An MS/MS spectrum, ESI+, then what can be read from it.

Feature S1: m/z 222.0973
> 10 %	83.050 [C5H7O+], 84.045 [C4H6NO+], 87.045 [C4H7O2+], 97.029 [C5H5O2+], 98.061 [C5H8NO+], 111.045 [C6H7O2+], 112.040 [C5H6NO2+], 126.055 [C6H8NO2+], 127.039 [C6H7O3+], 138.055 [C7H8NO2+], 140.070 [C7H10NO2+], 144.065 [C6H10NO3+], 154.050 [C7H8NO3+], 162.076 [C6H12NO4+], 168.066 [C8H10NO3+], 172.061 [C7H10NO4+], 173.045 [C7H9O5+], 176.107, 186.077 [C8H12NO4+], 190.107, 204.087 [C8H14NO5+], 204.103
Call: Likely formula C8H15NO6 ([M+H]+, ion C8H16NO6+). Eluted at 0.8 min.
Structure candidates for C8H15NO6 [M+H]+, most likely first: N-Acetyl-D-Mannosamine, CC(=O)NC(C=O)C(O)C(O)C(O)CO (0.29); N-acetylglucosamine, CC(=O)NC1C(O)OC(CO)C(O)C1O (0.07); CC(=O)NC1C(O)C(O)OC(CO)C1O (0.05); something else (0.59)

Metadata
Source given for the study: environmental samples
Mass spectrometer: Q Exactive
Preparation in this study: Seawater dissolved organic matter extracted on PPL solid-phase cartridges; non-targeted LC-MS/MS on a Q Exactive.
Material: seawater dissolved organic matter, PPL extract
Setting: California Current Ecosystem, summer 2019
Extract: PPL solid-phase extraction
Dataset: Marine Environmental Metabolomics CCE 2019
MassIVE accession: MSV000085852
